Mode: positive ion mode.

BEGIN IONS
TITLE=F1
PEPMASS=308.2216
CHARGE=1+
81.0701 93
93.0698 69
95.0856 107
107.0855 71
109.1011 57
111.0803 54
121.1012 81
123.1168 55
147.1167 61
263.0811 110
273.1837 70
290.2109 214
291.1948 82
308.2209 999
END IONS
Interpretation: Ion formula C18H30NO3+; adduct and structure open. Estimated probability 0.99. Elutes at 3.4 min.
Fragment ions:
m/z 81.0701 C6H9+
m/z 93.0698 C7H9+
m/z 95.0856 C7H11+
m/z 107.0855 C8H11+
m/z 109.1011 C8H13+ (C10H17NO3 lost)
m/z 111.0803 C7H11O+ (C11H19NO2 lost)
m/z 121.1012 C9H13+ (C9H17NO3 lost)
m/z 123.1168 C9H15+ (C9H15NO3 lost)
m/z 147.1167 C11H15+ (C7H15NO3 lost)
m/z 273.1837 C18H25O2+ (H2O + NH3 lost)
m/z 290.2109 C18H28NO2+ (H2O lost)
m/z 291.1948 C18H27O3+ (NH3 lost)
m/z 308.2209 C18H30NO3+ precursor

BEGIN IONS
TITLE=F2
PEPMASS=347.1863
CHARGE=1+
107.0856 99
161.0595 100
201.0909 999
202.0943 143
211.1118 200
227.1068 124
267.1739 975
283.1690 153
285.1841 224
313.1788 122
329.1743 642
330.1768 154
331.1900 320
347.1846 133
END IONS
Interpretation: Ion formula C20H27O5+; adduct and structure open. Estimated probability 1.00. Elutes at 3.5 min.
Fragment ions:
m/z 107.0856 C8H11+
m/z 161.0595 C10H9O2+ (C10H18O3 lost)
m/z 201.0909 C13H13O2+ (C7H14O3 lost)
m/z 211.1118 C15H15O+ (C5H12O4 lost)
m/z 227.1068 C15H15O2+ (C5H12O3 lost)
m/z 267.1739 C19H23O+ (CH4O4 lost)
m/z 283.1690 C19H23O2+ (CH2O2 + H2O lost)
m/z 285.1841 C19H25O2+ (CH2O3 lost)
m/z 329.1743 C20H25O4+ (H2O lost)
m/z 347.1846 C20H27O5+ precursor

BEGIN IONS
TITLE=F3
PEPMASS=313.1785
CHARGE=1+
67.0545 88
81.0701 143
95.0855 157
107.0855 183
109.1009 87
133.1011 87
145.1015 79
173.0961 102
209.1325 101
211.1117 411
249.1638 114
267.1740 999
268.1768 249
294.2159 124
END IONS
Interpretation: Ion formula C20H25O3+; adduct and structure open. Estimated probability 1.00. Elutes at 3.5 min.
Fragment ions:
m/z 67.0545 C5H7+
m/z 81.0701 C6H9+
m/z 95.0855 C7H11+
m/z 107.0855 C8H11+
m/z 109.1009 C8H13+
m/z 133.1011 C10H13+ (C10H12O3 lost)
m/z 145.1015 C11H13+ (C9H12O3 lost)
m/z 173.0961 C12H13O+ (C8H12O2 lost)
m/z 209.1325 C16H17+ (C4H8O3 lost)
m/z 211.1117 C15H15O+ (C5H10O2 lost)
m/z 249.1638 C19H21+ (CH2O2 + H2O lost)
m/z 267.1740 C19H23O+ (CH2O2 lost)

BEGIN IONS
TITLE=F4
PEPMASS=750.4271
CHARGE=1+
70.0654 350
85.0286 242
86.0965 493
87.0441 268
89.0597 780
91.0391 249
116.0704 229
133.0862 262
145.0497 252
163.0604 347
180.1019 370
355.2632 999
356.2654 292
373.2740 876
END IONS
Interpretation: Ion formula C36H64NO15+; adduct and structure open. Likely class: Steroids and steroid derivatives. Estimated probability 0.98. Elutes at 3.5 min.
Fragment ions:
m/z 85.0286 C4H5O2+
m/z 87.0441 C4H7O2+
m/z 89.0597 C4H9O2+
m/z 91.0391 C3H7O3+
m/z 133.0862 C6H13O3+
m/z 145.0497 C6H9O4+
m/z 163.0604 C6H11O5+
m/z 180.1019 C10H14NO2+
m/z 355.2632 C24H35O2+
m/z 373.2740 C24H37O3+

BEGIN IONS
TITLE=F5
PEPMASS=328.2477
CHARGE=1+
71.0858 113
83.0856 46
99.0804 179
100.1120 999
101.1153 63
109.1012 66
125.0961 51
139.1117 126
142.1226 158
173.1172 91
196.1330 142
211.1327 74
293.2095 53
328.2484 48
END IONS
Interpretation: Ion formula C18H34NO4+; adduct and structure open. Estimated probability 0.98. Elutes at 3.5 min.
Fragment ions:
m/z 71.0858 C5H11+
m/z 83.0856 C6H11+
m/z 99.0804 C6H11O+
m/z 100.1120 C6H14N+
m/z 109.1012 C8H13+
m/z 125.0961 C8H13O+
m/z 139.1117 C9H15O+ (C9H19NO3 lost)
m/z 142.1226 C8H16NO+ (C10H18O3 lost)
m/z 173.1172 C9H17O3+ (C9H17NO lost)
m/z 196.1330 C11H18NO2+ (C7H16O2 lost)
m/z 211.1327 C12H19O3+ (C6H15NO lost)
m/z 293.2095 C18H29O3+ (H2O + NH3 lost)
m/z 328.2484 C18H34NO4+ precursor

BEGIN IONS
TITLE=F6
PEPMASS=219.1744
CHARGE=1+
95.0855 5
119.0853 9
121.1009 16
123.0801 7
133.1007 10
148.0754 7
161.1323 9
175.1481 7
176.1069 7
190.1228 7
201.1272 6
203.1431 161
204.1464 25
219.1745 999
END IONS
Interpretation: Ion C15H23O+, likely [M+H]+ of C15H22O; structure open. Estimated probability 0.92. Elutes at 3.5 min.
Fragment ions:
m/z 119.0853 C9H11+ (C6H12O lost)
m/z 121.1009 C9H13+ (C6H10O lost)
m/z 123.0801 C8H11O+ (C7H12 lost)
m/z 133.1007 C10H13+ (C5H10O lost)
m/z 161.1323 C12H17+ (C3H6O lost)
m/z 175.1481 C13H19+ (C2H4O lost)
m/z 203.1431 C14H19O+ (CH4 lost)
m/z 219.1745 C15H23O+ precursor
Structure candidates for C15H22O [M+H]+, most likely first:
0.27 3,5-Di-tert-butylbenzaldehyde, CC(C)(C)c1cc(C=O)cc(C(C)(C)C)c1
0.73 none of these

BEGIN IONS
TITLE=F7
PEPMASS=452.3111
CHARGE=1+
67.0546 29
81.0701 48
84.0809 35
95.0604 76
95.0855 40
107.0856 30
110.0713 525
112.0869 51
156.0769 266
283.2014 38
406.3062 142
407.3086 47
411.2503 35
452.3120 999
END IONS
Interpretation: Ion C24H42N3O5+, likely [M+H]+ of C24H41N3O5; structure open. Likely class: Carboxylic acids and derivatives. Estimated probability 0.87. Elutes at 3.5 min.
Fragment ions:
m/z 67.0546 C5H7+
m/z 81.0701 C6H9+
m/z 84.0809 C5H10N+
m/z 95.0604 C5H7N2+
m/z 95.0855 C7H11+
m/z 107.0856 C8H11+
m/z 110.0713 C5H8N3+
m/z 112.0869 C5H10N3+
m/z 156.0769 C6H10N3O2+
m/z 283.2014 C15H27N2O3+ (C9H15NO2 lost)
m/z 406.3062 C23H40N3O3+ (CH2O2 lost)
m/z 452.3120 C24H42N3O5+ precursor
Structure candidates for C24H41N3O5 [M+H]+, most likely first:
0.09 O=C(O)CCCCCCCCCCCCCCCCC(=O)NC(Cc1cnc[nH]1)C(=O)O (in silico)
0.05 O=C(CCCCCCCC1OC1CCCCCCCCO)NC(Cc1cnc[nH]1)C(=O)O (in silico)
0.86 none of these

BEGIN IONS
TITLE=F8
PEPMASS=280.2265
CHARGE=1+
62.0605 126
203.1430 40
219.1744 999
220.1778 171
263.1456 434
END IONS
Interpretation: Ion C17H30NO2+, likely [M+H]+ of C17H29NO2; structure open. Likely class: Benzene and substituted derivatives. Estimated probability 0.95. Elutes at 3.6 min.
Fragment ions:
m/z 62.0605 C2H8NO+
m/z 219.1744 C15H23O+ (C2H7NO lost)
Structure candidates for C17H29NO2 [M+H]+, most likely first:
0.35 2,6-ditert-butyl-4-[(2-hydroxyethylamino)methyl]phenol, CC(C)(C)c1cc(CNCCO)cc(C(C)(C)C)c1O
0.65 none of these

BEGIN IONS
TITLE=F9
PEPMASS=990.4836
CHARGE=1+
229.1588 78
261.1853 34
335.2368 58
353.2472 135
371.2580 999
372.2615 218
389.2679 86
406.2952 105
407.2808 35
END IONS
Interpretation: Not annotated. Elutes at 3.6 min.

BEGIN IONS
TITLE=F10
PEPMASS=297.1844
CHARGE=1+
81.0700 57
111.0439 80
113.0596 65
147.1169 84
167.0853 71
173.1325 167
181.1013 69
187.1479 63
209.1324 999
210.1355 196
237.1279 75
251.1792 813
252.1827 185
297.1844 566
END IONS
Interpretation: Ion formula C20H25O2+; adduct and structure open. Estimated probability 1.00. Elutes at 3.6 min.
Fragment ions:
m/z 81.0700 C6H9+
m/z 111.0439 C6H7O2+ (C14H18 lost)
m/z 113.0596 C6H9O2+ (C14H16 lost)
m/z 147.1169 C11H15+ (C9H10O2 lost)
m/z 167.0853 C13H11+ (C7H14O2 lost)
m/z 173.1325 C13H17+ (C7H8O2 lost)
m/z 181.1013 C14H13+ (C6H12O2 lost)
m/z 187.1479 C14H19+ (C6H6O2 lost)
m/z 209.1324 C16H17+ (C4H8O2 lost)
m/z 237.1279 C17H17O+ (C3H8O lost)
m/z 251.1792 C19H23+ (CH2O2 lost)
m/z 297.1844 C20H25O2+ precursor

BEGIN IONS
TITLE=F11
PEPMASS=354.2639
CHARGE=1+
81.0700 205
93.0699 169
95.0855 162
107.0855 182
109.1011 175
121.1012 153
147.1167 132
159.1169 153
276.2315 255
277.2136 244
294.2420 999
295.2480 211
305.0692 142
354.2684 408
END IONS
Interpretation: Ion formula C20H36NO4+; adduct and structure open. Estimated probability 1.00. Elutes at 3.6 min.
Fragment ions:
m/z 81.0700 C6H9+
m/z 93.0699 C7H9+
m/z 95.0855 C7H11+
m/z 107.0855 C8H11+
m/z 109.1011 C8H13+
m/z 121.1012 C9H13+
m/z 147.1167 C11H15+
m/z 159.1169 C12H15+ (C8H21NO4 lost)
m/z 276.2315 C18H30NO+ (C2H6O3 lost)
m/z 294.2420 C18H32NO2+ (C2H4O2 lost)

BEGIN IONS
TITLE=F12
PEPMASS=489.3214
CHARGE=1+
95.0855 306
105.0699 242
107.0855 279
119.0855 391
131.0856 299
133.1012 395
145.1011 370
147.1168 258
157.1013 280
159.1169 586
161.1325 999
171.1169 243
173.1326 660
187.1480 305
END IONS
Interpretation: Level 3: related to the [M+H]+ ion of Bridgesigenin A, CC1(CO)CC2C3=CCC4C5(C)CCC(O)C(C)(C)C5CCC4(C)C3(C)C3CC2(CC1O)C(=O)O3, with +O -CH2 (+1.9793 Da). So [M+H]+ of C29H44O6. The link is tentative. Elutes at 3.6 min.
Fragment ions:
m/z 105.0699 C8H9+
m/z 107.0855 C8H11+
m/z 119.0855 C9H11+
m/z 131.0856 C10H11+
m/z 133.1012 C10H13+
m/z 145.1011 C11H13+
m/z 147.1168 C11H15+
m/z 157.1013 C12H13+
m/z 159.1169 C12H15+
m/z 161.1325 C12H17+
m/z 171.1169 C13H15+
m/z 173.1326 C13H17+
m/z 187.1480 C14H19+

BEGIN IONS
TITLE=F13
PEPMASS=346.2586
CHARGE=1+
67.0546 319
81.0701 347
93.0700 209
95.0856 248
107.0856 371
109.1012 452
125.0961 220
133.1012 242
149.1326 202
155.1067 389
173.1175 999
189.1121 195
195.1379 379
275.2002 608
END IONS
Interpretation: Ion C18H36NO5+, likely [M+NH4]+ of C18H32O5; structure open. Likely class: Fatty Acyls. Estimated probability 0.99. Elutes at 3.7 min.
Fragment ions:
m/z 67.0546 C5H7+
m/z 81.0701 C6H9+
m/z 93.0700 C7H9+
m/z 95.0856 C7H11+
m/z 107.0856 C8H11+
m/z 109.1012 C8H13+
m/z 125.0961 C8H13O+
m/z 133.1012 C10H13+
m/z 149.1326 C11H17+ (C7H19NO5 lost)
m/z 155.1067 C9H15O2+ (C9H21NO3 lost)
m/z 173.1175 C9H17O3+ (C9H19NO2 lost)
m/z 189.1121 C9H17O4+ (C9H19NO lost)
m/z 275.2002 C18H27O2+ (H9NO3 lost)

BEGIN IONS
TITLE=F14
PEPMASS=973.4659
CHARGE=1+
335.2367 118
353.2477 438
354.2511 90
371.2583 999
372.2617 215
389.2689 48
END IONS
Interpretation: Ion formula C48H77O16S2+; adduct and structure open. Likely class: Steroids and steroid derivatives. Another ion of the same compound would help confirm this. Estimated probability 0.97. Elutes at 3.7 min.
Fragment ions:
m/z 335.2367 C24H31O+
m/z 353.2477 C24H33O2+
m/z 371.2583 C24H35O3+
m/z 389.2689 C24H37O4+

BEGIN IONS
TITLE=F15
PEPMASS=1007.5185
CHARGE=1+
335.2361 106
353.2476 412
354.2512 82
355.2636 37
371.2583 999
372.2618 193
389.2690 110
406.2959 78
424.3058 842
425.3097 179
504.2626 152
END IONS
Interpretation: Unassigned. Elutes at 3.7 min.

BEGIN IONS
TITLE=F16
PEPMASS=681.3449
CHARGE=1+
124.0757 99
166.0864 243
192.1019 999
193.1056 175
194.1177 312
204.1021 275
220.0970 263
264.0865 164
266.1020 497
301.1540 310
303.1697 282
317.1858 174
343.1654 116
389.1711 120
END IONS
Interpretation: Unknown. Elutes at 3.7 min.

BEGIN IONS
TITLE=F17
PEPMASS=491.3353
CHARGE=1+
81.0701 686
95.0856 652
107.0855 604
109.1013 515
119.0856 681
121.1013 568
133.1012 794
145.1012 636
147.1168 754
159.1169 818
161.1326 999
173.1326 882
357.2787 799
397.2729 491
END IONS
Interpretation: Ion formula C29H47O6+; adduct and structure open. Estimated probability 0.99. Elutes at 3.7 min.
Fragment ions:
m/z 81.0701 C6H9+
m/z 95.0856 C7H11+
m/z 107.0855 C8H11+
m/z 109.1013 C8H13+
m/z 119.0856 C9H11+
m/z 121.1013 C9H13+
m/z 133.1012 C10H13+
m/z 145.1012 C11H13+
m/z 147.1168 C11H15+
m/z 159.1169 C12H15+
m/z 161.1326 C12H17+
m/z 173.1326 C13H17+
m/z 357.2787 C24H37O2+ (C5H10O4 lost)
m/z 397.2729 C26H37O3+ (C3H10O3 lost)

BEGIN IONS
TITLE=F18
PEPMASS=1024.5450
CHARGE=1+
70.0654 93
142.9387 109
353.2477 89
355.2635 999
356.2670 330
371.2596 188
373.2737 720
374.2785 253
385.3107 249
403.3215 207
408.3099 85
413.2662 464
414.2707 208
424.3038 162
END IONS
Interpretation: Unknown. Elutes at 3.7 min.

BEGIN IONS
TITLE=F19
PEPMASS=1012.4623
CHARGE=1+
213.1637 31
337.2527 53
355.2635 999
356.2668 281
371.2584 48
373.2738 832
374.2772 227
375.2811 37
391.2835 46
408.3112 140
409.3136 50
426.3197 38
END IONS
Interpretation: Unknown. Elutes at 3.7 min.

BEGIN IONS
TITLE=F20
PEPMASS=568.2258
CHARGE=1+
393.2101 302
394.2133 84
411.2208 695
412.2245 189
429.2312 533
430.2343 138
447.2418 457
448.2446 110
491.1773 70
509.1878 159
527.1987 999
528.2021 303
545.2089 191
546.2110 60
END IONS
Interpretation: No confident match or formula. Elutes at 3.7 min.

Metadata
Organism or sample type: Mus musculus
Mass spectrometer: Q Exactive
Study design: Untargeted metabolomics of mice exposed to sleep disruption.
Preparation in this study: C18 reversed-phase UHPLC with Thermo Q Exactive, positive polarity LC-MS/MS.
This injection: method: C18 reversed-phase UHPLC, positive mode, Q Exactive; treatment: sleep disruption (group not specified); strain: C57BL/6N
Data set: ONR MouseStudy
Tags: Sleep disruption
